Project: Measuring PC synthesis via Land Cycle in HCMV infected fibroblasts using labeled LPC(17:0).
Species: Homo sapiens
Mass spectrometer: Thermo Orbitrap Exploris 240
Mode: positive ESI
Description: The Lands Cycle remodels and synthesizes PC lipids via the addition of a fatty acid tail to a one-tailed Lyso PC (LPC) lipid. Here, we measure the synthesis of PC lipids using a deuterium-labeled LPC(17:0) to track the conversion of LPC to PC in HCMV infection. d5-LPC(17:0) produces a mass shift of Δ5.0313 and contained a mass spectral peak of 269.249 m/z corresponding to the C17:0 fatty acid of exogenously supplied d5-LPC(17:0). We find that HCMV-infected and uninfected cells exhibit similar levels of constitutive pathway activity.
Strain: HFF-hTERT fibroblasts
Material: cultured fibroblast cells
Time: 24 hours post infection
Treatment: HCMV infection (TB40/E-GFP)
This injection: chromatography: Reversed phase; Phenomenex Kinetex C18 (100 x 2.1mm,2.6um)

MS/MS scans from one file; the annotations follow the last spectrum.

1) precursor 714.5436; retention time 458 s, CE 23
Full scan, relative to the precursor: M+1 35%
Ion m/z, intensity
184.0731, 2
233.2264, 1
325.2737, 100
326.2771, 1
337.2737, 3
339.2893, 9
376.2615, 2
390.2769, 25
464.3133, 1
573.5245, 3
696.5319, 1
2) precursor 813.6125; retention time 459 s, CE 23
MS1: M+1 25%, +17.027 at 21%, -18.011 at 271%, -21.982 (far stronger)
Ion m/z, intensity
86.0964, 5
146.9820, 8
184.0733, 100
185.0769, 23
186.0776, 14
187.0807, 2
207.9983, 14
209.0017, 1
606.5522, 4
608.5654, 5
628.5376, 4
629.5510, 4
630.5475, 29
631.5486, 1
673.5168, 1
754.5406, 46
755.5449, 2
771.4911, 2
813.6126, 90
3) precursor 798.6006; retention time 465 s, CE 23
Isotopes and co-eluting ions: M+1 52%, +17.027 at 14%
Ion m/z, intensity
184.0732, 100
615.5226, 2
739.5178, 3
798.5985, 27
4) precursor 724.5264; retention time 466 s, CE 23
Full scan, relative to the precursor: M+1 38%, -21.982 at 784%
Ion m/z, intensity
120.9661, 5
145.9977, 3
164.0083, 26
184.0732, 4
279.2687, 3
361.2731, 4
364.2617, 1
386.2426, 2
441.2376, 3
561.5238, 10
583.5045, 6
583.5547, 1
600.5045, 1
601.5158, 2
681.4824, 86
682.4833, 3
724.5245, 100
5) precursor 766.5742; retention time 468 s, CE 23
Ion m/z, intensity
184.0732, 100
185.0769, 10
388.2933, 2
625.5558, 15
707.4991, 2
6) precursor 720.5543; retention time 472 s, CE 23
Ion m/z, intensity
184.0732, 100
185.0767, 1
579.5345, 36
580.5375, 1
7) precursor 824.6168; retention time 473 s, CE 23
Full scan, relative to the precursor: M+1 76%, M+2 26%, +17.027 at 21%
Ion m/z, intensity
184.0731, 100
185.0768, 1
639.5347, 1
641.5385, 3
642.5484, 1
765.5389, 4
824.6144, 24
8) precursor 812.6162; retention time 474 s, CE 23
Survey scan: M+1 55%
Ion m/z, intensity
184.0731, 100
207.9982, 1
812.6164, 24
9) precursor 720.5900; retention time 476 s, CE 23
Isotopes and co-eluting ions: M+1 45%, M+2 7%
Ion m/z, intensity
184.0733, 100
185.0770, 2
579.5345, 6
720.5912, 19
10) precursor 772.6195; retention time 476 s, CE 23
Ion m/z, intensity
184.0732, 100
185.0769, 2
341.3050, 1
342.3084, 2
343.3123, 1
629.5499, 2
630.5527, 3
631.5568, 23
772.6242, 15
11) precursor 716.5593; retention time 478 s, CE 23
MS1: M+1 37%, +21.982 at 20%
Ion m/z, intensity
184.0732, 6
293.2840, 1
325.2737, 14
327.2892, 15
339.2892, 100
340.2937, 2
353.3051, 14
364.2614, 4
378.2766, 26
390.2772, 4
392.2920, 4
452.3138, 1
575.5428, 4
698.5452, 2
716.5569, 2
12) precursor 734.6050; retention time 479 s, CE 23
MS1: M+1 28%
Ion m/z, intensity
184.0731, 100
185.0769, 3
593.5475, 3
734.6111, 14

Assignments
1 (714.5436): Composition C40H77NO7P+; not identified further. Class: Glycerophospholipids.
Peak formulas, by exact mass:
- 325.2737 C20H37O3+
- 339.2893 C21H39O3+
- 390.2769 C20H41NO4P+
2 (813.6125): Composition C45H86N2O8P+; not identified further. Another ion of the same compound would help confirm this.
Peak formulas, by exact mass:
- 86.0964 C5H12N+
- 184.0733 C5H15NO4P+
- 629.5510 C41H73O4+ (loss of C4H13N2O4P)
- 813.6126 C45H86N2O8P+ (precursor)
3 (798.6006): Ion C45H85NO8P+, likely [M+H]+ of C45H84NO8P; structure open. Class: Glycerophospholipids.
Peak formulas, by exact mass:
- 184.0732 C5H15NO4P+
- 798.5985 C45H85NO8P+ (precursor)
4 (724.5264): Composition C39H76NNaO7P+; not identified further.
Peak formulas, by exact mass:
- 164.0083 C2H8NNaO4P+
- 361.2731 C23H37O3+
- 561.5238 C37H69O3+ (loss of C2H7NNaO4P)
- 583.5045 C37H68NaO3+ (loss of C2H8NO4P)
- 681.4824 C37H71NaO7P+ (loss of C2H5N)
- 724.5245 C39H76NNaO7P+ (precursor)
5 (766.5742): Composition C44H81NO7P+; not identified further. Class: Glycerophospholipids.
Peak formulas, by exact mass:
- 184.0732 C5H15NO4P+
- 625.5558 C42H73O3+ (loss of C2H8NO4P)
6 (720.5543): Composition C39H79NO8P+; not identified further. Class: Glycerophospholipids.
Peak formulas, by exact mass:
- 184.0732 C5H15NO4P+
- 579.5345 C37H71O4+ (loss of C2H8NO4P)
7 (824.6168): Ion C47H87NO8P+, likely [M+H]+ of C47H86NO8P; structure open. Class: Glycerophospholipids.
Peak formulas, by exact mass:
- 184.0731 C5H15NO4P+
- 824.6144 C47H87NO8P+ (precursor)
8 (812.6162): Ion C46H87NO8P+, likely [M+H]+ of C46H86NO8P; structure open.
Peak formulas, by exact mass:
- 184.0731 C5H15NO4P+
- 812.6164 C46H87NO8P+ (precursor)
9 (720.5900): Ion C40H83NO7P+, likely [M+H]+ of C40H82NO7P; structure open. Class: Glycerophospholipids.
Peak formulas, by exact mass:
- 184.0733 C5H15NO4P+
- 579.5345 C37H71O4+ (loss of C3H12NO3P)
- 720.5912 C40H83NO7P+ (precursor)
10 (772.6195): Lipid PC O-36:2 (C44H86NO7P, [M+H]+); chains and positions are not fixed.
Peak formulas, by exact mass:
- 184.0732 C5H15NO4P+
- 772.6242 C44H87NO7P+ (precursor)
11 (716.5593): Composition C40H79NO7P+; not identified further.
Peak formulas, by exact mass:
- 184.0732 C5H15NO4P+
- 325.2737 C20H37O3+
- 327.2892 C20H39O3+
- 339.2892 C21H39O3+
- 353.3051 C22H41O3+
- 378.2766 C19H41NO4P+
- 392.2920 C20H43NO4P+
- 716.5569 C40H79NO7P+ (precursor)
12 (734.6050): Ion C41H85NO7P+, likely [M+H]+ of C41H84NO7P; structure open. Class: Glycerophospholipids.
Peak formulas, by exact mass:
- 184.0731 C5H15NO4P+
- 734.6111 C41H85NO7P+ (precursor)
